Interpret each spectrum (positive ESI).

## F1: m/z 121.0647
121.0648 <100> = C8H9O+ precursor | 93.0699 <36> = C7H9+ loss of CO | 103.0542 <30> = C8H7+ loss of H2O | 91.0542 <22> = C7H7+ loss of CH2O | 104.0575 <10> | 95.0492 <5> = C6H7O+ loss of C2H2 | 94.0732 <2> | 84.9597 <2> | 93.0447 <1> | 92.0574 <1>
Assignment: The ion is C8H9O+. Confidence 1.00. It comes off at 29 s.

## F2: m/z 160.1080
101.0596 <100> = C5H9O2+ loss of CH5N3 | 160.1080 <61> = C6H14N3O2+ precursor | 100.0756 <18> = C5H10NO+ loss of CH4N2O | 118.0861 <8> = C5H12NO2+ loss of CH2N2 | 86.0600 <7> = C4H8NO+ loss of C2H6N2O | 113.9636 <7> | 128.0816 <5> = C5H10N3O+ loss of CH4O | 131.9741 <4> | 90.9476 <3>
Assignment: Ion C6H14N3O2+, likely [M+H]+ of C6H13N3O2; structure open. Confidence 1.00. It comes off at 31 s.
Candidates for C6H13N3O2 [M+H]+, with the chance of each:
- Guanidinobutyric acid methyl ester, COC(=O)CCCNC(=N)N 0.38
- delta-guanidinovaleric acid, N=C(N)NCCCCC(=O)O 0.07
- none of these 0.55

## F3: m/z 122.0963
105.0698 <100> = C8H9+ loss of NH3 | 79.0180 <29> | 88.0231 <18> | 122.0963 <7> = C8H12N+ precursor | 79.0544 <3>
Assignment: The ion is C8H12N+. Likely class: Benzene and substituted derivatives. Confidence 1.00. It comes off at 37 s.

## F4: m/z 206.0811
188.0704 <100> = C11H10NO2+ loss of H2O | 206.0805 <72> = C11H12NO3+ precursor | 122.0235 <27> = C6H4NO2+ loss of C5H8O | 160.0757 <14> = C10H10NO+ loss of CH2O2 | 81.0335 <3>
Assignment: Ion C11H12NO3+, likely [M+H]+ of C11H11NO3; structure open. Confidence 0.93. It comes off at 38 s.
Candidates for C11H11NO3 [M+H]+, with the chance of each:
- C#CCCC(=O)Nc1c(O)cccc1O (in silico) 0.14
- 3-[(4-hydroxyanilino)methylidene]oxolan-2-one, O=C1OCCC1=CNc1ccc(O)cc1 0.05
- none of these 0.81

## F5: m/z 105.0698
105.0699 <100> = C8H9+ precursor | 79.0544 <22> = C6H7+ loss of C2H2 | 103.0542 <16> | 95.0491 <4>
Assignment: The ion is C8H9+. May be an in-source fragment. Confidence 1.00. It comes off at 38 s.

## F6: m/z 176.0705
176.0704 <100> = C10H10NO2+ precursor | 81.0336 <30> = C5H5O+ loss of C5H5NO | 148.0755 <19> = C9H10NO+ loss of CO | 126.0549 <18> = C6H8NO2+ loss of C4H2 | 158.0600 <6> = C10H8NO+ loss of H2O | 108.0442 <5> = C6H6NO+ loss of C4H4O | 133.0519 <2> | 146.0599 <2> = C9H8NO+ loss of CH2O | 130.0650 <1> = C9H8N+ loss of CH2O2 | 80.0496 <1> = C5H6N+ loss of C5H4O2
Assignment: Ion C10H10NO2+, likely [M+H]+ of C10H9NO2; structure open. Confidence 0.93. It comes off at 43 s.
Candidates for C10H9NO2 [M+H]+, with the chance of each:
- Oc1cccnc1Cc1ccco1 (in silico) 0.13
- none of these 0.87

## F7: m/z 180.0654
163.0389 <100> = C9H7O3+ loss of NH3 | 180.0654 <18> = C9H10NO3+ precursor | 145.0283 <11> = C9H5O2+ loss of H2O + NH3 | 135.0439 <8> = C8H7O2+ loss of CH3NO | 137.0596 <3> | 117.0333 <2>
Assignment: The ion is C9H10NO3+. Likely class: Cinnamic acids and derivatives. Confidence 1.00. It comes off at 46 s.

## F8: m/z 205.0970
188.0705 <100> = C11H10NO2+ loss of NH3 | 146.0600 <89> = C9H8NO+ loss of C2H5NO | 144.0808 <16> = C10H10N+ loss of CH3NO2 | 118.0650 <12> = C8H8N+ loss of C3H5NO2 | 159.0917 <10> = C10H11N2+ loss of CH2O2 | 170.0600 <6> = C11H8NO+ loss of H2O + NH3 | 132.0807 <6> = C9H10N+ loss of C2H3NO2 | 205.0964 <4> = C11H13N2O2+ precursor
Assignment: Neutral formula C11H12N2O2 ([M+H]+); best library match Tryptophan, SMILES NC(Cc1c[nH]c2ccccc12)C(=O)O. The spectrum does not separate it from O=C(O)CNCc1c[nH]c2ccccc12. It comes off at 51 s.

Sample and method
Sample origin: Homo sapiens
MS platform: Q Exactive
Preparation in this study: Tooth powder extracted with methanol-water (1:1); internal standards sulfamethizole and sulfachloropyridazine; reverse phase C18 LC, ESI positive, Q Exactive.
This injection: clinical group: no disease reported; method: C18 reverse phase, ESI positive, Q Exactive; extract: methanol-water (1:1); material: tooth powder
Data set: phase2 1000 teeth
